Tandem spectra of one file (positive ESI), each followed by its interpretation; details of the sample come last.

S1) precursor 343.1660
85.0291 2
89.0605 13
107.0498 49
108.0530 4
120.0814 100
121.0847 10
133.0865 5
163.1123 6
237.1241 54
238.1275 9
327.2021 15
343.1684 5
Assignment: Ion C19H23N2O4+, likely [M+H]+ of C19H22N2O4; structure open. Likely class: Carboxylic acids and derivatives. Confidence 0.97. It comes off at 394 s.
Assigned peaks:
107.0498 C7H7O+
120.0814 C8H10N+
163.1123 C11H15O+
237.1241 C12H17N2O3+
343.1684 precursor

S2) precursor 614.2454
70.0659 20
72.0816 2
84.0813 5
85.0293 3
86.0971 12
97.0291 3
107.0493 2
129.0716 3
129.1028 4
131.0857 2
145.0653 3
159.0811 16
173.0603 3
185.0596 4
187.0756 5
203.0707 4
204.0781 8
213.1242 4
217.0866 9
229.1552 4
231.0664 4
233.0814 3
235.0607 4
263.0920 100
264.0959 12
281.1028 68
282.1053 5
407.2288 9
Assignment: Ion C28H40NO14+, likely [M+NH4]+ of C28H36O14; structure open. Likely class: Lignan glycosides. Confidence 0.95. It comes off at 392 s.
Assigned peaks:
159.0811 C11H11O+
187.0756 C12H11O2+
217.0866 C13H13O3+
263.0920 C14H15O5+
281.1028 C14H17O6+
407.2288 C19H35O9+

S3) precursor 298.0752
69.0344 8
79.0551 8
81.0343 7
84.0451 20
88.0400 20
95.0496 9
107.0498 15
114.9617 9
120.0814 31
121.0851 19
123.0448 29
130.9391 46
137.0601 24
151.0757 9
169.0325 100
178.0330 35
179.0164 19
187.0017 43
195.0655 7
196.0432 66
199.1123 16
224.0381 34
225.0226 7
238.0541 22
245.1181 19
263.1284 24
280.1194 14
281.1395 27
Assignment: Ion formula C13H16NO5S+; adduct and structure open. Confidence 0.94. It comes off at 395 s.
Assigned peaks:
69.0344 C4H5O+
79.0551 C6H7+
81.0343 C5H5O+
84.0451 C4H6NO+
88.0400 C3H6NO2+
95.0496 C6H7O+
107.0498 C7H7O+
120.0814 C8H10N+
123.0448 C7H7O2+
137.0601 C8H9O2+
151.0757 C9H11O2+
169.0325 C8H9O2S+
178.0330 C9H8NOS+
179.0164 C9H7O2S+
195.0655 C10H11O4+
196.0432 C9H10NO2S+
224.0381 C10H10NO3S+ (C3H6O2 lost)
225.0226 C10H9O4S+ (C3H7NO lost)
238.0541 C11H12NO3S+ (C2H4O2 lost)

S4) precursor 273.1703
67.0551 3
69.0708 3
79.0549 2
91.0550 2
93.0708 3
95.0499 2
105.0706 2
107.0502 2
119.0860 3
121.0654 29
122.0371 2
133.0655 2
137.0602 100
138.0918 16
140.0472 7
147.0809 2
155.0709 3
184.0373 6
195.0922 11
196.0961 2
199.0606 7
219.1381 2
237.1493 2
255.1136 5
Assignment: Ion C14H25O5+, likely [M+H]+ of C14H24O5; structure open. Confidence 0.95. It comes off at 396 s.
Assigned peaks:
121.0654 C8H9O+
137.0602 C8H9O2+

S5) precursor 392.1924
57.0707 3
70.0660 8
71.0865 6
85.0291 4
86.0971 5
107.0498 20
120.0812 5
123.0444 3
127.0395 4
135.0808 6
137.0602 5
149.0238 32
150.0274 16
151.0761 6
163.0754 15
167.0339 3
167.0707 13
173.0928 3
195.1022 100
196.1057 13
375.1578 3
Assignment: Ion C17H30NO9+, likely [M+NH4]+ of C17H26O9; structure open. Confidence 0.97. It comes off at 391 s.
Assigned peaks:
71.0865 C5H11+
85.0291 C4H5O2+
107.0498 C7H7O+
127.0395 C6H7O3+
135.0808 C9H11O+
137.0602 C8H9O2+
149.0238 C8H5O3+
151.0761 C9H11O2+
163.0754 C10H11O2+
167.0707 C9H11O3+
195.1022 C11H15O3+
Structure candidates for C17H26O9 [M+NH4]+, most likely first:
CCC(O)c1cc(OC)c(OC2OC(CO)C(O)C(O)C2O)c(OC)c1, p=0.18
other, p=0.82

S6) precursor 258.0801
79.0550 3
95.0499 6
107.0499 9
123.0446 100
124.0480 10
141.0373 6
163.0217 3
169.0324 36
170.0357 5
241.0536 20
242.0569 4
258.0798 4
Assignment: Ion formula C11H16NO4S+; adduct and structure open. Likely class: Carboxylic acids and derivatives. Confidence 1.00. It comes off at 391 s.
Assigned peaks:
95.0499 C6H7O+
107.0499 C7H7O+
123.0446 C7H7O2+
141.0373 C7H9OS+
169.0324 C8H9O2S+ (C3H7NO2 lost)
241.0536 C11H13O4S+ (NH3 lost)
258.0798 precursor

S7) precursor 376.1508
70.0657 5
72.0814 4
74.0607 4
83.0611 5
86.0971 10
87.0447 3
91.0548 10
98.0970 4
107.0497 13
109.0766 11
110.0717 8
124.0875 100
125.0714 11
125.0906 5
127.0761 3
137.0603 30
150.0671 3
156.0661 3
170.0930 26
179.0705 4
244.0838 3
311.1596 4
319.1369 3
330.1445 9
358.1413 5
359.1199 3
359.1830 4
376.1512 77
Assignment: Ion C18H22N3O6+, likely [M+H]+ of C18H21N3O6; structure open. Likely class: Carboxylic acids and derivatives. Confidence 0.83. It comes off at 389 s.
Assigned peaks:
70.0657 C4H8N+
72.0814 C4H10N+
83.0611 C4H7N2+
86.0971 C5H12N+
91.0548 C7H7+
98.0970 C6H12N+
107.0497 C7H7O+
109.0766 C6H9N2+
110.0717 C5H8N3+
124.0875 C6H10N3+
125.0714 C6H9N2O+
137.0603 C8H9O2+
170.0930 C7H12N3O2+
358.1413 C18H20N3O5+ (H2O lost)
376.1512 precursor

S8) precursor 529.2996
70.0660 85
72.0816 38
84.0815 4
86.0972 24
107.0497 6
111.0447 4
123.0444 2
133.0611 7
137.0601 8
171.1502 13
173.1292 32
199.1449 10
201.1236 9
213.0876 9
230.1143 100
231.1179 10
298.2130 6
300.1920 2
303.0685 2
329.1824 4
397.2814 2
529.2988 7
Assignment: Ion C23H41N6O8+, likely [M+H]+ of C23H40N6O8; structure open. Confidence 1.00. It comes off at 392 s.
Assigned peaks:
70.0660 C4H8N+
72.0816 C4H10N+
84.0815 C5H10N+
86.0972 C5H12N+
107.0497 C7H7O+
133.0611 C4H9N2O3+
137.0601 C8H9O2+
171.1502 C9H19N2O+
173.1292 C8H17N2O2+
199.1449 C10H19N2O2+
201.1236 C9H17N2O3+
213.0876 C9H13N2O4+
230.1143 C9H16N3O4+
529.2988 precursor

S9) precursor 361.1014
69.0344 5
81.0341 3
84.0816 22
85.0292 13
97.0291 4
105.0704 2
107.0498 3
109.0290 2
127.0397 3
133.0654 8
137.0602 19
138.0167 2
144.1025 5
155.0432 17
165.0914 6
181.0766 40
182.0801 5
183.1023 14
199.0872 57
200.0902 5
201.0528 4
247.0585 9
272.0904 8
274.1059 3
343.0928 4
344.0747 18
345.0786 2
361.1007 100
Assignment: Ion C15H18N2NaO7+, likely [M+Na]+ of C15H18N2O7; structure open. Confidence 0.94. It comes off at 394 s.
Assigned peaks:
69.0344 C4H5O+
81.0341 C5H5O+
84.0816 C5H10N+
85.0292 C4H5O2+
97.0291 C5H5O2+
107.0498 C7H7O+
127.0397 C6H7O3+
133.0654 C9H9O+
137.0602 C8H9O2+
144.1025 C7H14NO2+
155.0432 C4H8N2NaO3+
165.0914 C10H13O2+
181.0766 C12H9N2+
183.1023 C10H15O3+
199.0872 C12H11N2O+
201.0528 C10H10NaO3+
247.0585 C11H12NaO5+
272.0904 C13H15NNaO4+ (C2H3NO3 lost)
274.1059 C13H17NNaO4+ (C2HNO3 lost)
343.0928 C15H16N2NaO6+ (H2O lost)
361.1007 precursor

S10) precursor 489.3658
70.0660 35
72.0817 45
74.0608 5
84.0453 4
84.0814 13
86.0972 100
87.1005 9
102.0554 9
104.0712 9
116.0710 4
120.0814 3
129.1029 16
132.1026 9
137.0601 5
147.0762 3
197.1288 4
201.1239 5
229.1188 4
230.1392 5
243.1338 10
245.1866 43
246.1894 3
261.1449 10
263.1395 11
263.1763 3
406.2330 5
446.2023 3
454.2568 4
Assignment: Ion formula C24H49N4O6+; adduct and structure open. Likely class: Carboxylic acids and derivatives. Confidence 0.98. It comes off at 389 s.
Assigned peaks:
70.0660 C4H8N+
72.0817 C4H10N+
74.0608 C3H8NO+
84.0814 C5H10N+
86.0972 C5H12N+
102.0554 C4H8NO2+
104.0712 C4H10NO2+
129.1029 C6H13N2O+
132.1026 C6H14NO2+
137.0601 C8H9O2+
201.1239 C9H17N2O3+
229.1188 C10H17N2O4+
230.1392 C11H20NO4+
245.1866 C12H25N2O3+
263.1395 C14H19N2O3+
Structure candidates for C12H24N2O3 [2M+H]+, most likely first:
H-Leu-Ile-OH, CCC(C)C(NC(=O)C(N)CC(C)C)C(=O)O, p=0.27
Leucylleucine, CC(C)CC(N)C(=O)NC(CC(C)C)C(=O)O, p=0.13
Isoleucylisoleucine, CCC(C)C(N)C(=O)NC(C(=O)O)C(C)CC, p=0.11
H-Ile-Leu-OH, CCC(C)C(N)C(=O)NC(CC(C)C)C(=O)O, p=0.09
other, p=0.40

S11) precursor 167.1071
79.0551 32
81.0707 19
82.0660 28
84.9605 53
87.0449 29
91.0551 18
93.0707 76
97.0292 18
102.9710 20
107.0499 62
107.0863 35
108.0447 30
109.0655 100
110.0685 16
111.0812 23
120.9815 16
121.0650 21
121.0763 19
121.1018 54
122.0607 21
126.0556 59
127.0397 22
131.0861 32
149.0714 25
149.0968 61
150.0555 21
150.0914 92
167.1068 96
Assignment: Ion formula C10H15O2+; adduct and structure open. Confidence 1.00. It comes off at 397 s.
Assigned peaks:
79.0551 C6H7+ (C4H8O2 lost)
81.0707 C6H9+ (C4H6O2 lost)
87.0449 C4H7O2+ (C6H8 lost)
91.0551 C7H7+ (C3H8O2 lost)
93.0707 C7H9+ (C3H6O2 lost)
97.0292 C5H5O2+ (C5H10 lost)
107.0499 C7H7O+ (C3H8O lost)
107.0863 C8H11+ (C2H4O2 lost)
109.0655 C7H9O+ (C3H6O lost)
111.0812 C7H11O+ (C3H4O lost)
121.0650 C8H9O+ (C2H6O lost)
121.1018 C9H13+ (CH2O2 lost)
131.0861 C10H11+ (2 H2O lost)
149.0968 C10H13O+ (H2O lost)
167.1068 precursor

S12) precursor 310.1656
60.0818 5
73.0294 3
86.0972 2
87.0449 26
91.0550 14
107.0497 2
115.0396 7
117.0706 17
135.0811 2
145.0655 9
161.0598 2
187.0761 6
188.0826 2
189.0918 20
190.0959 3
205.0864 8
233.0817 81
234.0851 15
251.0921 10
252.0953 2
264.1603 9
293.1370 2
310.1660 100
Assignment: Ion formula C16H24NO5+; adduct and structure open. Confidence 0.96. It comes off at 397 s.
Assigned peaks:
60.0818 C3H10N+
87.0449 C4H7O2+
91.0550 C7H7+
115.0396 C5H7O3+
117.0706 C9H9+
145.0655 C10H9O+
189.0918 C12H13O2+
205.0864 C12H13O3+
233.0817 C13H13O4+ (C3H11NO lost)
251.0921 C13H15O5+ (C3H9N lost)
264.1603 C15H22NO3+ (CH2O2 lost)
310.1660 precursor

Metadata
Organism: Cyrtopodium glutiniferum
Instrument: Q Exactive Plus
Preparation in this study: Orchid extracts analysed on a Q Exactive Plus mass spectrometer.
Study design: Extracts of the orchid Cyrtopodium glutiniferum from the Brazilian Atlantic Forest were profiled by LC-MS for bioprospecting of potentially therapeutic compounds. Runs come from two sample groups, each with three samples injected in triplicate.
Project: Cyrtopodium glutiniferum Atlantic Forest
